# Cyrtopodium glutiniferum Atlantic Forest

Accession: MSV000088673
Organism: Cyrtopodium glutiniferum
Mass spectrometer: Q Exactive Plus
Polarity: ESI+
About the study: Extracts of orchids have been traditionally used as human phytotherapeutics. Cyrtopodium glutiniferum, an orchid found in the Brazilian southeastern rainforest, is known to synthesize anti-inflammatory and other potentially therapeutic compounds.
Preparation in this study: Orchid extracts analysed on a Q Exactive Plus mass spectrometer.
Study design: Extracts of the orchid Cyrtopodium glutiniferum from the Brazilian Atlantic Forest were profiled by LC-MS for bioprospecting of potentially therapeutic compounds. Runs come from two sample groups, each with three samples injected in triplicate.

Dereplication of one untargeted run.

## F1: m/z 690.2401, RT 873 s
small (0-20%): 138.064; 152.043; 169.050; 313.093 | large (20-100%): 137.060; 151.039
Ion C33H40NO15+, likely [M+NH4]+ of C33H36O15; structure open.
Annotated peaks: 137.060: C8H9O2+ | 151.039: C8H7O3+ | 169.050: C8H9O4+ | 313.093: C14H17O8+

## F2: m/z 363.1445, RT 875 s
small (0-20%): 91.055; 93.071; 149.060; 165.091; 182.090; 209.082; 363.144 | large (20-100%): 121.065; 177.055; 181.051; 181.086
Ion formula C19H23O7+; adduct and structure open. Likely class: Stilbenes.
Annotated peaks: 91.055: C7H7+ | 93.071: C7H9+ | 121.065: C8H9O+ | 149.060: C9H9O2+ | 165.091: C10H13O2+ | 177.055: C10H9O3+ | 181.051: C9H9O4+ | 181.086: C10H13O3+ | 209.082: C11H13O4+ | 363.144: C19H23O7+ precursor

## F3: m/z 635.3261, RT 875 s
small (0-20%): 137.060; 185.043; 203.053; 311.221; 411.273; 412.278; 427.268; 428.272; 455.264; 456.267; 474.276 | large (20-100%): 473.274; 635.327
Ion C28H52NaO14+, likely [M+Na]+ of C28H52O14; structure open.
Annotated peaks: 137.060: C8H9O2+ | 185.043: C6H10NaO5+ | 203.053: C6H12NaO6+ | 311.221: C16H32NaO4+ | 411.273: C21H40NaO6+ | 427.268: C21H40NaO7+ | 455.264: C22H40NaO8+ | 473.274: C22H42NaO9+ | 635.327: C28H52NaO14+ precursor
Structure candidates for C28H52O14 [M+Na]+, most likely first: CC(CCCCCCCCCCCC(CC(=O)O)OC1OC(CO)C(O)C(O)C1O)OC1OC(CO)C(O)C(O)C1O (in silico) (6%) | O=C(O)C(O)CCCCCCCCCCCCCCOC1OC(CO)C(OC2OC(CO)C(O)C(O)C2O)C(O)C1O (5%) | O=C(O)CCCCCCCCCCCCCC(O)COC1OC(CO)C(OC2OC(CO)C(O)C(O)C2O)C(O)C1O (4%) | not listed (85%)

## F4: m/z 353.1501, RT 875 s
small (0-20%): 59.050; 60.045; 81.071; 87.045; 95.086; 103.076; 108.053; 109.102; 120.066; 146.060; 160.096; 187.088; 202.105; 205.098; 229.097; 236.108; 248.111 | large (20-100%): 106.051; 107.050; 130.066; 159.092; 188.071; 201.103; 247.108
Ion formula C20H21N2O4+; adduct and structure open.
Annotated peaks: 59.050: C3H7O+ | 60.045: C2H6NO+ | 81.071: C6H9+ | 87.045: C4H7O2+ | 95.086: C7H11+ | 103.076: C5H11O2+ | 106.051: C3H8NO3+ | 107.050: C7H7O+ | 109.102: C8H13+ | 120.066: C4H10NO3+ | 130.066: C9H8N+ | 146.060: C9H8NO+ | 159.092: C10H11N2+ | 187.088: C11H11N2O+ | 188.071: C11H10NO2+ | 201.103: C12H13N2O+ | 205.098: C11H13N2O2+ | 236.108: C16H14NO+ | 247.108: C13H15N2O3+

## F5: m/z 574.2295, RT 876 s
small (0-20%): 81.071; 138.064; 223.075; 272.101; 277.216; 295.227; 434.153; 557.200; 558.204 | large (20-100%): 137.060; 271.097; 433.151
Ion C29H36NO11+, likely [M+NH4]+ of C29H32O11; structure open.
Annotated peaks: 81.071: C6H9+ | 137.060: C8H9O2+ | 271.097: C16H15O4+ | 433.151: C22H25O9+

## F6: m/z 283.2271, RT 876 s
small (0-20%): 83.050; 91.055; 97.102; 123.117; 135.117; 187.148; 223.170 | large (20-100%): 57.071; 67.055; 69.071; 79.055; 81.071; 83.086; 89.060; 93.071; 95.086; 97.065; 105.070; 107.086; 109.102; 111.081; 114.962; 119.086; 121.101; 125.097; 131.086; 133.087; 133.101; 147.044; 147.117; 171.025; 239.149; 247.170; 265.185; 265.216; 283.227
Ion C17H31O3+, likely [M+H]+ of C17H30O3; structure open.
Annotated peaks: 57.071: C4H9+ | 67.055: C5H7+ | 69.071: C5H9+ | 79.055: C6H7+ | 81.071: C6H9+ | 83.050: C5H7O+ | 83.086: C6H11+ | 91.055: C7H7+ | 93.071: C7H9+ | 95.086: C7H11+ | 97.065: C6H9O+ | 97.102: C7H13+ | 105.070: C8H9+ | 107.086: C8H11+ | 109.102: C8H13+ | 111.081: C7H11O+ | 119.086: C9H11+ | 121.101: C9H13+ | 123.117: C9H15+ | 125.097: C8H13O+ | 131.086: C10H11+ | 133.101: C10H13+ | 135.117: C10H15+ | 147.117: C11H15+ | 187.148: C14H19+ | 223.170: C14H23O2+ | 283.227: C17H31O3+ precursor

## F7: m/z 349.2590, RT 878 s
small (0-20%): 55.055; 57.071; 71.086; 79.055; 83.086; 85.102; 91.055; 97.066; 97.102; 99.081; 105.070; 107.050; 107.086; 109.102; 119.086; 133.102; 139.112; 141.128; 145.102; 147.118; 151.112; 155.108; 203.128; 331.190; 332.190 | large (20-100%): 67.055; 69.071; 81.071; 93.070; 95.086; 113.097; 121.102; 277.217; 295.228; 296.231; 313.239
Ion formula C18H37O6+; adduct and structure open.
Annotated peaks: 55.055: C4H7+ | 57.071: C4H9+ | 67.055: C5H7+ | 69.071: C5H9+ | 71.086: C5H11+ | 79.055: C6H7+ | 81.071: C6H9+ | 83.086: C6H11+ | 85.102: C6H13+ | 91.055: C7H7+ | 93.070: C7H9+ | 95.086: C7H11+ | 97.066: C6H9O+ | 97.102: C7H13+ | 99.081: C6H11O+ | 105.070: C8H9+ | 107.050: C7H7O+ | 107.086: C8H11+ | 109.102: C8H13+ | 113.097: C7H13O+ | 119.086: C9H11+ | 121.102: C9H13+ | 133.102: C10H13+ | 139.112: C9H15O+ | 141.128: C9H17O+ | 145.102: C11H13+ | 147.118: C11H15+ | 151.112: C10H15O+ | 155.108: C9H15O2+ | 203.128: C10H19O4+ | 277.217: C18H29O2+ | 295.228: C18H31O3+ | 313.239: C18H33O4+

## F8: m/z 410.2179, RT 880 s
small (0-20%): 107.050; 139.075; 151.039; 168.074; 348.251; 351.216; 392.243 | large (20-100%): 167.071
Ion C21H32NO7+, likely [M+NH4]+ of C21H28O7; structure open.
Annotated peaks: 107.050: C7H7O+ | 139.075: C8H11O2+ | 151.039: C8H7O3+ | 167.071: C9H11O3+

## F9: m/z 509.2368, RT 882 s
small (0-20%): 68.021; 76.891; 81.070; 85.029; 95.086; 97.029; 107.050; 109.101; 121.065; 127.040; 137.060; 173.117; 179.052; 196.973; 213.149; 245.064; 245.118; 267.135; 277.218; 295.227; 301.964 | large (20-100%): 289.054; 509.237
Ion C24H38NaO10+, likely [M+Na]+ of C24H38O10; structure open.
Annotated peaks: 81.070: C6H9+ | 85.029: C4H5O2+ | 95.086: C7H11+ | 97.029: C5H5O2+ | 107.050: C7H7O+ | 109.101: C8H13+ | 121.065: C8H9O+ | 127.040: C6H7O3+ | 137.060: C8H9O2+ | 173.117: C9H17O3+ | 213.149: C12H21O3+ | 245.064: C8H14NaO7+ | 245.118: C15H17O3+ | 277.218: C18H29O2+ | 289.054: C9H14NaO9+ | 509.237: C24H38NaO10+ precursor

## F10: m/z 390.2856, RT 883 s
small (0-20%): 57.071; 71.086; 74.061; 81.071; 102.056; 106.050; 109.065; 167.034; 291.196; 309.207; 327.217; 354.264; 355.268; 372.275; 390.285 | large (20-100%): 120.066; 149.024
Ion formula C20H40NO6+; adduct and structure open. Another ion of the same compound would help confirm this.
Annotated peaks: 57.071: C4H9+ | 71.086: C5H11+ | 74.061: C3H8NO+ | 81.071: C6H9+ | 102.056: C4H8NO2+ | 106.050: C3H8NO3+ | 109.065: C7H9O+ | 120.066: C4H10NO3+ | 149.024: C8H5O3+ | 167.034: C8H7O4+ | 291.196: C18H27O3+ | 309.207: C18H29O4+ | 390.285: C20H40NO6+ precursor

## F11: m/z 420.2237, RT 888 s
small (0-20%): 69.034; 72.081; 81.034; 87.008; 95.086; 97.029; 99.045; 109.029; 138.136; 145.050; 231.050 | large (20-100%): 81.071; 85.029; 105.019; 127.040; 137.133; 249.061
Ion C19H34NO9+, likely [M+NH4]+ of C19H30O9; structure open.
Annotated peaks: 69.034: C4H5O+ | 81.034: C5H5O+ | 81.071: C6H9+ | 85.029: C4H5O2+ | 87.008: C3H3O3+ | 95.086: C7H11+ | 97.029: C5H5O2+ | 99.045: C5H7O2+ | 105.019: C3H5O4+ | 109.029: C6H5O2+ | 127.040: C6H7O3+ | 137.133: C10H17+ | 145.050: C6H9O4+ | 231.050: C9H11O7+ | 249.061: C9H13O8+
Structure candidates for C19H30O9 [M+NH4]+, most likely first: C=CC(C)(CCC=C(C)C)OC1OC(COC(=O)CC(=O)O)C(O)C(O)C1O (44%) | CC(C)=CCCC(C)=CCOC1OC(COC(=O)CC(=O)O)C(O)C(O)C1O (33%) | not listed (23%)

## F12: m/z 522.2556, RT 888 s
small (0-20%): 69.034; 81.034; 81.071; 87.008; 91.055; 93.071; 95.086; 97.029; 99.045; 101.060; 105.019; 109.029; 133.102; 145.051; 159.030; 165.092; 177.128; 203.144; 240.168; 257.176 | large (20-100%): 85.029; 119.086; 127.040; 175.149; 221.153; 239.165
Ion C23H40NO12+, likely [M+NH4]+ of C23H36O12; structure open.
Annotated peaks: 69.034: C4H5O+ | 81.034: C5H5O+ | 81.071: C6H9+ | 85.029: C4H5O2+ | 87.008: C3H3O3+ | 91.055: C7H7+ | 93.071: C7H9+ | 95.086: C7H11+ | 97.029: C5H5O2+ | 99.045: C5H7O2+ | 101.060: C5H9O2+ | 105.019: C3H5O4+ | 109.029: C6H5O2+ | 119.086: C9H11+ | 127.040: C6H7O3+ | 133.102: C10H13+ | 145.051: C6H9O4+ | 159.030: C6H7O5+ | 165.092: C10H13O2+ | 175.149: C13H19+ | 177.128: C12H17O+ | 203.144: C14H19O+ | 239.165: C14H23O3+ | 257.176: C14H25O4+

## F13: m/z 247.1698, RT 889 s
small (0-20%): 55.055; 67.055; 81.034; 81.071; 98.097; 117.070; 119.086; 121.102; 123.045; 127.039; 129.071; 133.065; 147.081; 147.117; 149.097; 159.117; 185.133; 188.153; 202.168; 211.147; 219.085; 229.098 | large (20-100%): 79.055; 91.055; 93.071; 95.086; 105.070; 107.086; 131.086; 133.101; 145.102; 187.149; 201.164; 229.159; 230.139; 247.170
Ion formula C16H23O2+; adduct and structure open.
Annotated peaks: 55.055: C4H7+ | 67.055: C5H7+ | 79.055: C6H7+ | 81.034: C5H5O+ | 81.071: C6H9+ | 91.055: C7H7+ | 93.071: C7H9+ | 95.086: C7H11+ | 105.070: C8H9+ | 107.086: C8H11+ | 117.070: C9H9+ | 119.086: C9H11+ | 121.102: C9H13+ | 123.045: C7H7O2+ | 129.071: C10H9+ | 131.086: C10H11+ | 133.065: C9H9O+ | 133.101: C10H13+ | 145.102: C11H13+ | 147.081: C10H11O+ | 147.117: C11H15+ | 149.097: C10H13O+ | 159.117: C12H15+ | 185.133: C14H17+ | 187.149: C14H19+ | 201.164: C15H21+ | 247.170: C16H23O2+ precursor

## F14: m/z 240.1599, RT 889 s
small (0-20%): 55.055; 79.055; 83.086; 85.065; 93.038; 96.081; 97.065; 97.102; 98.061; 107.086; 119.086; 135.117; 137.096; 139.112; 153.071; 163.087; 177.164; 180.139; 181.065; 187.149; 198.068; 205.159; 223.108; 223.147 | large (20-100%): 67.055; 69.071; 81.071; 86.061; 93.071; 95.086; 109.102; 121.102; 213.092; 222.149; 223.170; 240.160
Ion formula C13H22NO3+; adduct and structure open.
Annotated peaks: 55.055: C4H7+ | 67.055: C5H7+ | 69.071: C5H9+ | 79.055: C6H7+ | 81.071: C6H9+ | 83.086: C6H11+ | 85.065: C5H9O+ | 86.061: C4H8NO+ | 93.071: C7H9+ | 95.086: C7H11+ | 96.081: C6H10N+ | 97.065: C6H9O+ | 97.102: C7H13+ | 98.061: C5H8NO+ | 107.086: C8H11+ | 109.102: C8H13+ | 119.086: C9H11+ | 121.102: C9H13+ | 135.117: C10H15+ | 137.096: C9H13O+ | 139.112: C9H15O+ | 180.139: C11H18NO+ | 240.160: C13H22NO3+ precursor

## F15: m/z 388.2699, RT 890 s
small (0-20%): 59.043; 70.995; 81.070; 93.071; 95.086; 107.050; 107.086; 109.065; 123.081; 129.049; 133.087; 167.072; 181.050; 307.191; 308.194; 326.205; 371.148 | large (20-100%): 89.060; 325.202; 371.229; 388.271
Ion formula C20H38NO6+; adduct and structure open. Another ion of the same compound would help confirm this.
Annotated peaks: 81.070: C6H9+ | 89.060: C4H9O2+ | 93.071: C7H9+ | 95.086: C7H11+ | 107.050: C7H7O+ | 107.086: C8H11+ | 109.065: C7H9O+ | 123.081: C8H11O+ | 133.087: C6H13O3+ | 167.072: C9H11O3+ | 181.050: C9H9O4+ | 325.202: C18H29O5+ | 388.271: C20H38NO6+ precursor

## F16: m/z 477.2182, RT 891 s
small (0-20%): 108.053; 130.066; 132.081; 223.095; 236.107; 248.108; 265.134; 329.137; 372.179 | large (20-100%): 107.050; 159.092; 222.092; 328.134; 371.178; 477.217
Ion C31H29N2O3+, likely [M+H]+ of C31H28N2O3; structure open.
Annotated peaks: 107.050: C7H7O+ | 130.066: C9H8N+ | 132.081: C9H10N+ | 159.092: C10H11N2+ | 222.092: C15H12NO+ | 236.107: C16H14NO+ | 248.108: C17H14NO+ | 265.134: C17H17N2O+ | 328.134: C22H18NO2+ | 371.178: C24H23N2O2+ | 477.217: C31H29N2O3+ precursor

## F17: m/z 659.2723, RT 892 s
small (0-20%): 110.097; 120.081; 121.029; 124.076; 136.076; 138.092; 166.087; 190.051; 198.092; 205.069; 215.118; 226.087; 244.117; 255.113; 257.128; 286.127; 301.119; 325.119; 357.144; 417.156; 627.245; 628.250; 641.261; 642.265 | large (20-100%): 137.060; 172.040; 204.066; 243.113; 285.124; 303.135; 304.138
Ion C35H39N4O9+, likely [M+H]+ of C35H38N4O9; structure open.
Annotated peaks: 110.097: C7H12N+ | 120.081: C8H10N+ | 121.029: C7H5O2+ | 124.076: C7H10NO+ | 136.076: C8H10NO+ | 137.060: C8H9O2+ | 138.092: C8H12NO+ | 166.087: C9H12NO2+ | 172.040: C10H6NO2+ | 190.051: C10H8NO3+ | 198.092: C13H12NO+ | 204.066: C11H10NO3+ | 215.118: C13H15N2O+ | 226.087: C14H12NO2+ | 243.113: C14H15N2O2+ | 255.113: C15H15N2O2+ | 285.124: C16H17N2O3+ | 301.119: C16H17N2O4+ | 303.135: C16H19N2O4+ | 417.156: C22H25O8+
Structure candidates for C35H38N4O9 [M+H]+, most likely first: COC(=O)C1C(=O)c2c([nH]c(Cc3[nH]c(C=O)c(C)c3CCO)c2C)C1c1[nH]c(C=C2NC(=O)C(C3CO3)=C2C)c(C)c1CCC(=O)O (in silico) (10%) | not listed (90%)

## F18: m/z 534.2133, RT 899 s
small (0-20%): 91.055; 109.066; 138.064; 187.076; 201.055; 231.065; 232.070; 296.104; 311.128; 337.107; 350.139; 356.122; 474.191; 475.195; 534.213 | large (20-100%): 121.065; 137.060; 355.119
Ion formula C30H32NO8+; adduct and structure open.
Annotated peaks: 91.055: C7H7+ | 109.066: C7H9O+ | 121.065: C8H9O+ | 137.060: C8H9O2+ | 187.076: C12H11O2+ | 201.055: C12H9O3+ | 355.119: C20H19O6+ | 534.213: C30H32NO8+ precursor
